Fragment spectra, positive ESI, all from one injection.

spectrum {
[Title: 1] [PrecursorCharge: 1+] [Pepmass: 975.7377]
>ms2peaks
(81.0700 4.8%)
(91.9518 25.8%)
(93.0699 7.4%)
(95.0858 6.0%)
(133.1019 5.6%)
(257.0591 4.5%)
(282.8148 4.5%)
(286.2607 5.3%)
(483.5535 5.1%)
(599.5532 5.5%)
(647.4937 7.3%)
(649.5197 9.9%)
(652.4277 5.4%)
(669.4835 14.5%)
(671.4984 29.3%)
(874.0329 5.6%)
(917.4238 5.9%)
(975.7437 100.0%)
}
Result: Tentative composition C63H100NaO6+. Observed at 1174 s. CE 27.5.
Peak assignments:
81.0700 C6H9+
93.0699 C7H9+
95.0858 C7H11+
133.1019 C10H13+
669.4835 C43H66NaO4+
671.4984 C43H68NaO4+
975.7437 C63H100NaO6+ (precursor)

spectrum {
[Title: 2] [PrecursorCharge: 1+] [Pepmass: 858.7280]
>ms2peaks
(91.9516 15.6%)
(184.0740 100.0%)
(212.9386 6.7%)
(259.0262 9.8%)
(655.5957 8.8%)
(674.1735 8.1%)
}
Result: [M+H]+ of PC O-42:1, C50H100NO7P (rule-based lipid annotation). Observed at 1161 s. CE 27.5.
Peak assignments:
184.0740 C5H15NO4P+

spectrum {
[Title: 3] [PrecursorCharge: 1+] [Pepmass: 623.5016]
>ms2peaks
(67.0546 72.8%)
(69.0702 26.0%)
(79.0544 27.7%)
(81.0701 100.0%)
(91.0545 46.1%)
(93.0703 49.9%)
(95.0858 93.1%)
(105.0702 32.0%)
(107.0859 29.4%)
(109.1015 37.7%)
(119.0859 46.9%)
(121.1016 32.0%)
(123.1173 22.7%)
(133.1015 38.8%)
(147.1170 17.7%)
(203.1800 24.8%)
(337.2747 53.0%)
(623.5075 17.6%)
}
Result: Ion formula C41H67O4+; adduct and structure open. Class: Glycerolipids. (p = 0.97). Observed at 1163 s. CE 27.5.
Peak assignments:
67.0546 C5H7+
69.0702 C5H9+
79.0544 C6H7+
81.0701 C6H9+
91.0545 C7H7+
93.0703 C7H9+
95.0858 C7H11+
105.0702 C8H9+
107.0859 C8H11+
109.1015 C8H13+
119.0859 C9H11+
121.1016 C9H13+
123.1173 C9H15+
133.1015 C10H13+
147.1170 C11H15+
203.1800 C15H23+
337.2747 C21H37O3+
623.5075 C41H67O4+ (precursor)

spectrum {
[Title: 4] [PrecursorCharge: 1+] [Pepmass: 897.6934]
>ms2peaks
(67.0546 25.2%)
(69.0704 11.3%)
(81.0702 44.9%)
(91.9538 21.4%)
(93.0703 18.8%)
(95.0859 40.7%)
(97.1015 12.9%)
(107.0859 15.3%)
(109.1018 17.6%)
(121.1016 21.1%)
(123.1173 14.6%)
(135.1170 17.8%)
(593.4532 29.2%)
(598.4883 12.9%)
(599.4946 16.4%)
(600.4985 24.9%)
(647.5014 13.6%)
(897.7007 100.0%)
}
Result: Tentative composition C57H94NaO6+. Observed at 1163 s. CE 27.5.
Peak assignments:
67.0546 C5H7+
69.0704 C5H9+
81.0702 C6H9+
93.0703 C7H9+
95.0859 C7H11+
97.1015 C7H13+
107.0859 C8H11+
109.1018 C8H13+
121.1016 C9H13+
123.1173 C9H15+
135.1170 C10H15+
593.4532 C37H62NaO4+
897.7007 C57H94NaO6+ (precursor)

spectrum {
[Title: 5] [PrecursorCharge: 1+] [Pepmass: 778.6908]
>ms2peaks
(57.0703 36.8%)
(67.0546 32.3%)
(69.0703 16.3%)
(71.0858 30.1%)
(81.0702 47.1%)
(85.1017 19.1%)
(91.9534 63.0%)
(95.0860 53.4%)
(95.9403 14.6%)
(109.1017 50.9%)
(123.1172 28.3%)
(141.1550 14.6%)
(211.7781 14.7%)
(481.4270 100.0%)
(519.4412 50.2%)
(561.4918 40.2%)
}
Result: [M+NH4]+ of TG 45:2, C48H88O6 (rule-based lipid annotation). Sum composition; the individual chains are not resolved. Observed at 1157 s. CE 27.5.
Peak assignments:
57.0703 C4H9+
67.0546 C5H7+
69.0703 C5H9+
71.0858 C5H11+
81.0702 C6H9+
85.1017 C6H13+
95.0860 C7H11+
109.1017 C8H13+
123.1172 C9H15+
481.4270 C30H57O4+
519.4412 C33H59O4+
561.4918 C36H65O4+

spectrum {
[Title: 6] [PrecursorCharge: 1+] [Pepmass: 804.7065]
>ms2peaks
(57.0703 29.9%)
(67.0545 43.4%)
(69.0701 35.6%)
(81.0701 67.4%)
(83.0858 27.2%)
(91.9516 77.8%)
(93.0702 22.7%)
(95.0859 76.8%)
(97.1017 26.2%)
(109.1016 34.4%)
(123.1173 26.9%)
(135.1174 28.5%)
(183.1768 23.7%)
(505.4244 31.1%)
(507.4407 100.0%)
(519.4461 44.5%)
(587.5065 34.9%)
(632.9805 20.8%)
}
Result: Lipid: TG 47:3 (C50H90O6, [M+NH4]+). Observed at 1157 s. CE 27.5.
Peak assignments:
57.0703 C4H9+
67.0545 C5H7+
69.0701 C5H9+
81.0701 C6H9+
83.0858 C6H11+
93.0702 C7H9+
95.0859 C7H11+
97.1017 C7H13+
109.1016 C8H13+
123.1173 C9H15+
135.1174 C10H15+
505.4244 C32H57O4+
507.4407 C32H59O4+
519.4461 C33H59O4+
587.5065 C38H67O4+

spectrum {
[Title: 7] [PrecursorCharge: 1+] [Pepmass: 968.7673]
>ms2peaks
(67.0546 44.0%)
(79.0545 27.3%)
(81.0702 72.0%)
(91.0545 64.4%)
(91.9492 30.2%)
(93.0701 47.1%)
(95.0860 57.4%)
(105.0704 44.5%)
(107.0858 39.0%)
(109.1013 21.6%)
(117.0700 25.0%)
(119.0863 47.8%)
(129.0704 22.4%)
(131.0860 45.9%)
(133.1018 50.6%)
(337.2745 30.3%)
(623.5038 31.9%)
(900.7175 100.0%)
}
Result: Ion formula C63H102NO6+; adduct and structure open. Class: Glycerolipids. (p = 1.00). Observed at 1174 s. CE 27.5.
Peak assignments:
67.0546 C5H7+
79.0545 C6H7+
81.0702 C6H9+
91.0545 C7H7+
93.0701 C7H9+
95.0860 C7H11+
105.0704 C8H9+
107.0858 C8H11+
109.1013 C8H13+
117.0700 C9H9+
119.0863 C9H11+
129.0704 C10H9+
131.0860 C10H11+
133.1018 C10H13+
337.2745 C21H37O3+
623.5038 C41H67O4+
900.7175 C58H94NO6+

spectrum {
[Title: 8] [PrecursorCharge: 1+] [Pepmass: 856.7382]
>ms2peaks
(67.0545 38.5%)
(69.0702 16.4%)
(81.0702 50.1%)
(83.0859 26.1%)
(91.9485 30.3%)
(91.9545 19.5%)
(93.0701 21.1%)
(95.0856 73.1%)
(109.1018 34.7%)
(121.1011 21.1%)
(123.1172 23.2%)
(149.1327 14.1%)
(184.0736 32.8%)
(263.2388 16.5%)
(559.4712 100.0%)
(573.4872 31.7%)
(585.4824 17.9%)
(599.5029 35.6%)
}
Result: triacylglycerol; TG 51:5; C54H94O6; [M+NH4]+. Observed at 1167 s. CE 27.5.
Peak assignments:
67.0545 C5H7+
69.0702 C5H9+
81.0702 C6H9+
83.0859 C6H11+
93.0701 C7H9+
95.0856 C7H11+
109.1018 C8H13+
121.1011 C9H13+
123.1172 C9H15+
149.1327 C11H17+
263.2388 C18H31O+
559.4712 C36H63O4+
573.4872 C37H65O4+
599.5029 C39H67O4+

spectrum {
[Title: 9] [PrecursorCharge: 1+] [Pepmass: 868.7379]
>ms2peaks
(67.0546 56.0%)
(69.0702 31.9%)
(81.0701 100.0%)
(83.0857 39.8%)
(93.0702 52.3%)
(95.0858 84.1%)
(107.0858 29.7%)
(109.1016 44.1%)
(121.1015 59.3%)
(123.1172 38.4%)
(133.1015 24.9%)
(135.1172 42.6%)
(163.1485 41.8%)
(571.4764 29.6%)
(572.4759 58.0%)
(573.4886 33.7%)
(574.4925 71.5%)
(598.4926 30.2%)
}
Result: Level 3: TG 52:6 | C55H94O6 | [M+NH4]+. Observed at 1160 s. CE 27.5.
Peak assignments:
67.0546 C5H7+
69.0702 C5H9+
81.0701 C6H9+
83.0857 C6H11+
93.0702 C7H9+
95.0858 C7H11+
107.0858 C8H11+
109.1016 C8H13+
121.1015 C9H13+
123.1172 C9H15+
133.1015 C10H13+
135.1172 C10H15+
163.1485 C12H19+
571.4764 C37H63O4+
573.4886 C37H65O4+

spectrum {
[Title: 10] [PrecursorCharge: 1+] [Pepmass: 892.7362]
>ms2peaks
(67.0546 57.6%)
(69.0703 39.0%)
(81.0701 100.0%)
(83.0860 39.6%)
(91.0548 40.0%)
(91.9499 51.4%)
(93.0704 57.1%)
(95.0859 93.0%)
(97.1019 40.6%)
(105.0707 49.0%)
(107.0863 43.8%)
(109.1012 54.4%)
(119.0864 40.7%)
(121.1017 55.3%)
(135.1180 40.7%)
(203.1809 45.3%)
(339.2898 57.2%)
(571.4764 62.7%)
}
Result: Tentative composition C57H98NO6+. Observed at 1166 s. CE 27.5.
Peak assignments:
67.0546 C5H7+
69.0703 C5H9+
81.0701 C6H9+
83.0860 C6H11+
91.0548 C7H7+
93.0704 C7H9+
95.0859 C7H11+
97.1019 C7H13+
105.0707 C8H9+
107.0863 C8H11+
109.1012 C8H13+
119.0864 C9H11+
121.1017 C9H13+
135.1180 C10H15+
203.1809 C15H23+
339.2898 C21H39O3+
571.4764 C37H63O4+

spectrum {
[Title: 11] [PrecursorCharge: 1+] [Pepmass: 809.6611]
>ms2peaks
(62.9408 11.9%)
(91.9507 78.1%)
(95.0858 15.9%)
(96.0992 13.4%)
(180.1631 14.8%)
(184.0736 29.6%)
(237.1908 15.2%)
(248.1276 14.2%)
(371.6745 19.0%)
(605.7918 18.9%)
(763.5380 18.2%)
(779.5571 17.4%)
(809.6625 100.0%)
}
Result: Not annotated. Observed at 1158 s. CE 27.5.

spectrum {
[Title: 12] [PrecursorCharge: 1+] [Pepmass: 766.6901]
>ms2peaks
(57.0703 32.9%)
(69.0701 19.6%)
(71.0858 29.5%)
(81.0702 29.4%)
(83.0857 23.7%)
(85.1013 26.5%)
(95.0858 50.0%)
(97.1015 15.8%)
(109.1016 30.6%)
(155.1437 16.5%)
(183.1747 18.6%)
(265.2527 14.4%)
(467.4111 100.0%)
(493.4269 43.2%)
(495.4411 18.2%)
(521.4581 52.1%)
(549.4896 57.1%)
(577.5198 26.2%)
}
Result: Level 3: TG 44:1 | C47H88O6 | [M+NH4]+. Observed at 1173 s. CE 27.5.
Peak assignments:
57.0703 C4H9+
69.0701 C5H9+
71.0858 C5H11+
81.0702 C6H9+
83.0857 C6H11+
85.1013 C6H13+
95.0858 C7H11+
97.1015 C7H13+
109.1016 C8H13+
155.1437 C10H19O+
183.1747 C12H23O+
265.2527 C18H33O+
467.4111 C29H55O4+
493.4269 C31H57O4+
495.4411 C31H59O4+
521.4581 C33H61O4+
549.4896 C35H65O4+
577.5198 C37H69O4+

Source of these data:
Source: Mus musculus
Acquired on: Thermo Q Exactive Orbitrap
This injection: material: blood plasma; treatment: vehicle; medium: high-fat diet; chromatography: Reversed phase; Thermo Acclaim C30 (150 x 2.1mm,3um); diet: HFD; sample source: Plasma
Title: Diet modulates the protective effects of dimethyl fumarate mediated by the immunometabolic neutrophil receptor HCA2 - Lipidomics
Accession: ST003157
